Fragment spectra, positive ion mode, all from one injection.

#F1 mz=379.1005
- ++++ (70-100%): 218.0428 [C8H10O7+•]
- +++ (30-70%): 185.0423 [C6H10NaO5+]	379.1004 [C16H20NaO9+ precursor]
- + (0-10%): 85.0288	97.0282	97.1011	125.0962	127.0388	136.0758	147.0444 [C9H7O2+]	148.0481	169.0263	170.0296	186.0458	200.0322	203.0527 [C6H12NaO6+]	217.0480 [C10H10NaO4+]	217.1438	219.0459	231.0116	232.0147	233.0134	235.1446
Result: C16H20NaO9+; most likely C16H20O9 as [M+Na]+. No structure assigned. Observed at 2.0 min.
Structure candidates for C16H20O9 [M+Na]+, most likely first: 0.12 Feruloyl Hexoside, COc1cc(C=CC(=O)OC2OC(CO)C(O)C(O)C2O)ccc1O; 0.03 COc1ccc(C=CC(=O)OC2OC(CO)C(O)C(O)C2O)cc1O; 0.85 none of these

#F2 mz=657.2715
- ++++ (70-100%): 332.1453
- +++ (30-70%): 185.0923 [C8H13N2O3+]
- ++ (10-30%): 86.0966 [C5H12N+]	157.0975 [C7H13N2O2+]	235.0930	333.1483
- + (0-10%): 90.0558	116.0719	148.0605 [C5H10NO4+]	167.0819 [C8H11N2O2+]	171.1153	186.0984	197.1316	217.0857 [C13H13O3+]	236.0996	288.1913 [C13H26N3O4+]	296.1281	314.1347 [C13H20N3O6+]	315.1443	332.0904
Result: The ion is C27H41N6O13+. Likely class: Peptidomimetics. Observed at 1.8 min.

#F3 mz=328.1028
- ++++ (70-100%): 148.0394 [C8H6NO2+]
- ++ (10-30%): 86.0966	116.0707	120.0445 [C7H6NO+]	149.0430	166.0501 [C8H8NO3+]	185.1650
- + (0-10%): 167.0536	213.1599
Result: Level 3: related to the [M+H]+ ion of DIMBOA + O-Hex, COc1ccc2c(c1)OC(OC1OC(CO)C(O)C(O)C1O)C(=O)N2O, with -CH2O2 (-46.0055 Da). So [M+H]+ of C14H17NO8. Treat the relationship as a lead only. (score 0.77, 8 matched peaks). Observed at 1.8 min.

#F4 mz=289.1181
- ++++ (70-100%): 289.1182 [C15H17N2O4+ precursor]
- ++ (10-30%): 211.0869 [C13H11N2O+]	271.1076 [C15H15N2O3+]
- + (0-10%): 84.0454	85.0295 [C4H5O2+]	86.0967 [C5H12N+]	91.0544 [C7H7+]	92.0588	97.0285 [C5H5O2+]	127.0403	157.1359	182.0839 [C12H10N2+•]	183.0919 [C12H11N2+]	195.0953	197.0716 [C12H9N2O+]	198.0788 [C12H10N2O+•]	199.0878	207.0918 [C14H11N2+]	209.0716 [C13H9N2O+]	211.0588	212.0903	225.1027 [C14H13N2O+]	235.0907	241.0974 [C14H13N2O2+]	242.1000	253.1020	271.0811	272.1110
Result: C15H17N2O4+; most likely C15H16N2O4 as [M+H]+. No structure assigned. Observed at 1.8 min.
Structure candidates for C15H16N2O4 [M+H]+, most likely first: 0.16 OCC(O)C(O)C(O)c1nccc2c1[nH]c1ccccc12 (in silico); 0.84 none of these

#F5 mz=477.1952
- ++++ (70-100%): 477.1958 [C20H30N4NaO8+ precursor]
- +++ (30-70%): 237.1212 [C10H18N2NaO3+]	378.1277 [C15H21N3NaO7+]
- ++ (10-30%): 138.0528 [C5H9NNaO2+]	235.0692 [C9H12N2NaO4+]	263.0638	281.0742
- + (0-10%): 86.0974 [C5H12N+]	110.0726	140.0685 [C5H11NNaO2+]	151.0638	163.0398 [C9H7O3+]	168.0668	209.0296	214.0567	229.1545 [C11H21N2O3+]	236.0766 [C8H14NO7+]	237.0879	237.0997	238.1247	249.0867 [C12H13N2O4+]	264.0717 [C9H14NO8+]	282.0828	360.1185	378.0617	378.0827	379.1311
Result: C20H30N4NaO8+; most likely C20H30N4O8 as [M+Na]+. No structure assigned. Likely class: Polypeptides. Observed at 1.8 min.
Structure candidates for C20H30N4O8 [M+Na]+, most likely first: 0.21 CC(C)C(NC(=O)C1CCCN1C(=O)C(CCC(=O)O)NC(=O)C1CCC(=O)N1)C(=O)O (in silico); 0.79 none of these

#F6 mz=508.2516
- ++++ (70-100%): 110.0715 [C5H8N3+]
- +++ (30-70%): 508.2520 [C22H34N7O7+ precursor]
- ++ (10-30%): 86.0966 [C5H12N+]	227.1143 [C9H15N4O3+]	391.2089 [C18H27N6O4+]	419.2043 [C19H27N6O5+]
- + (0-10%): 83.0606	93.0449	111.0749	156.0770	166.0617	181.1092	209.1042 [C9H13N4O2+]	228.1171	392.2118	420.2074	437.2134	490.2421
Result: C22H34N7O7+; most likely C22H33N7O7 as [M+H]+. No structure assigned. Likely class: Polypeptides. Observed at 1.8 min.
Structure candidates for C22H33N7O7 [M+H]+, most likely first: 0.21 CCC(C)C(NC(=O)CNC(=O)C1CCC(=O)N1)C(=O)NC(Cc1cnc[nH]1)C(=O)NC(C)C(=O)O (in silico); 0.79 none of these

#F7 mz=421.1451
- ++++ (70-100%): 224.0558 [C10H10NO5+]
- ++ (10-30%): 120.0810 [C8H10N+]	170.0451 [C7H8NO4+]	225.0591	242.0660 [C10H12NO6+]
- + (0-10%): 85.0286 [C4H5O2+]	86.0968	97.0287	106.0512	127.0392	145.0501	147.0443	152.0345 [C7H6NO3+]	163.0415	166.0526	196.0607 [C9H10NO4+]	209.0324	224.0355	240.0182	241.0724 [C11H13O6+]	243.0739	253.1229	259.0868	280.0134	298.0231	366.2092
Result: C16H25N2O11+; most likely C16H21NO11 as [M+NH4]+. No structure assigned. Observed at 1.9 min.
Structure candidates for C16H21NO11 [M+NH4]+, most likely first: 0.30 COc1ccc2c(c1OC)OC(OC1OC(CO)C(O)C(O)C1O)C(=O)N2O; 0.70 none of these

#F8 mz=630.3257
- ++++ (70-100%): 244.1294 [C10H18N3O4+]
- +++ (30-70%): 147.0766 [C5H11N2O3+]
- ++ (10-30%): 129.1023 [C6H13N2O+]	245.1323	630.3253 [C30H44N7O8+ precursor]
- + (0-10%): 84.0811 [C5H10N+]	86.0966 [C5H12N+]	120.0809 [C8H10N+]	130.0501 [C5H8NO3+]	146.0816 [C6H12NO3+]	177.0548	208.0606 [C10H10NO4+]	217.1174	222.1246 [C11H16N3O2+]	226.0717	227.1029	240.1344 [C11H18N3O3+]	241.1349	245.1859	275.1222	303.1172 [C24H15+]	369.1923	387.2034	391.1986 [C19H27N4O5+]	392.2002
Result: C30H44N7O8+; most likely C30H43N7O8 as [M+H]+. No structure assigned. Likely class: Polypeptides. Observed at 2.0 min.
Structure candidates for C30H43N7O8 [M+H]+, most likely first: 0.23 NCCCCC(NC(=O)C1CCC(=O)N1)C(=O)NC(Cc1ccccc1)C(=O)N1CCCC1C(=O)NC(CCC(N)=O)C(=O)O (in silico); 0.77 none of these

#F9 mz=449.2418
- ++++ (70-100%): 279.1338 [C14H19N2O4+]
- ++ (10-30%): 177.0550 [C10H9O3+]	280.1370
- + (0-10%): 86.0974	120.0809 [C8H10N+]	136.0771	143.1180 [C7H15N2O+]	144.1042	166.0526	171.1154	178.0603	182.0834	187.1083 [C8H15N2O3+]	223.1358	248.1537	253.1221	279.0909	287.0596	366.2090	407.1954
Result: C22H33N4O6+; most likely C22H32N4O6 as [M+H]+. No structure assigned. Likely class: Polypeptides. Observed at 1.9 min.
Structure candidates for C22H32N4O6 [M+H]+, most likely first: 0.17 CCC(C)C(NC(=O)CN)C(=O)N1CCCC1C(=O)NC(Cc1ccc(O)cc1)C(=O)O (in silico); 0.03 CC(N)C(=O)NC(C(=O)N1CCCC1C(=O)NC(Cc1ccc(O)cc1)C(=O)O)C(C)C (in silico); 0.03 CC(C)CC(NC(=O)CN)C(=O)N1CCCC1C(=O)NC(Cc1ccc(O)cc1)C(=O)O (in silico); 0.77 none of these

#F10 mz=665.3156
- ++++ (70-100%): 203.1028 [C8H15N2O4+]
- +++ (30-70%): 136.0764 [C8H10NO+]	229.1224 [C15H17O2+]	300.1563 [C13H22N3O5+]
- ++ (10-30%): 86.0966 [C5H12N+]
- + (0-10%): 201.1252	204.1086	230.1251	270.0016	301.1622	435.2308	441.1604
Result: C30H45N6O11+; most likely C30H44N6O11 as [M+H]+. No structure assigned. Likely class: Polypeptides. Observed at 2.0 min.
Structure candidates for C30H44N6O11 [M+H]+, most likely first: 0.17 CC(C)CC(N)C(=O)NC(CC(=O)O)C(=O)NC(C)C(=O)NC(Cc1ccc(O)cc1)C(=O)N1CCCC1C(=O)NC(CO)C(=O)O (in silico); 0.83 none of these

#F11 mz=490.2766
- ++++ (70-100%): 216.1235 [C10H18NO4+]	406.2340 [C21H32N3O5+]	454.2556 [C22H36N3O7+]
- +++ (30-70%): 229.1550 [C11H21N2O3+]
- ++ (10-30%): 84.0817 [C5H10N+]	86.0974 [C5H12N+]	147.0456	150.0917 [C9H12NO+]	180.1022 [C10H14NO2+]	198.1126 [C10H16NO3+]	217.1290	230.1422 [C14H18N2O+•]	247.1452 [C14H19N2O2+]	248.0570 [C12H10NO5+]	267.1322	277.1592	295.1699 [C20H23O2+]	328.2279 [C21H30NO2+]	377.1498	407.2395	436.2441 [C22H34N3O6+]	455.2592	472.2861
- + (0-10%): 120.0818 [C8H10N+]	164.1089	234.1368	310.2418	437.2534
Result: C22H40N3O9+; most likely C22H39N3O9 as [M+H]+. No structure assigned. Likely class: Carboxylic acids and derivatives. Observed at 2.0 min.
Structure candidates for C22H39N3O9 [M+H]+, most likely first: 0.06 CC(C)CC(NC(=O)C1CCCN1C(=O)C(NCC(=O)C(O)C(O)C(O)CO)C(C)C)C(=O)O (in silico); 0.05 CCC(C)C(NC(=O)C1CCCN1C(=O)C(NCC(=O)C(O)C(O)C(O)CO)C(C)C)C(=O)O (in silico); 0.89 none of these

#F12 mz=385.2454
- ++++ (70-100%): 215.1395 [C10H19N2O3+]
- ++ (10-30%): 127.0867 [C6H11N2O+]	155.0817 [C7H11N2O2+]	216.1428	272.1604 [C12H22N3O4+]
- + (0-10%): 85.0286	86.0966 [C5H12N+]	125.0963	137.0963	143.1181	149.0963 [C10H13O+]	169.1337 [C9H17N2O+]	171.1130	187.1119 [C13H15O+]	205.1227 [C13H17O2+]	207.0655	223.1331 [C13H19O3+]	268.1654	273.1635	385.2449 [C18H33N4O5+ precursor]
Result: C18H33N4O5+; most likely C18H32N4O5 as [M+H]+. No structure assigned. Likely class: Polypeptides. Observed at 2.0 min.
Structure candidates for C18H32N4O5 [M+H]+, most likely first: 0.11 CCC(C)C(N)C(=O)NCC(=O)N1CCCC1C(=O)NC(C(=O)O)C(C)C (in silico); 0.11 CC(C)CC(N)C(=O)NCC(=O)N1CCCC1C(=O)NC(C(=O)O)C(C)C (in silico); 0.78 none of these

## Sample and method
Sample origin: Zea mays
MS platform: Q-Exactive
Preparation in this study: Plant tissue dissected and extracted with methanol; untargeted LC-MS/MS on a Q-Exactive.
Material: corn plant tissue
Treatment: untreated control
Extract: methanol
Dataset: Corn-Bacillus Interaction V
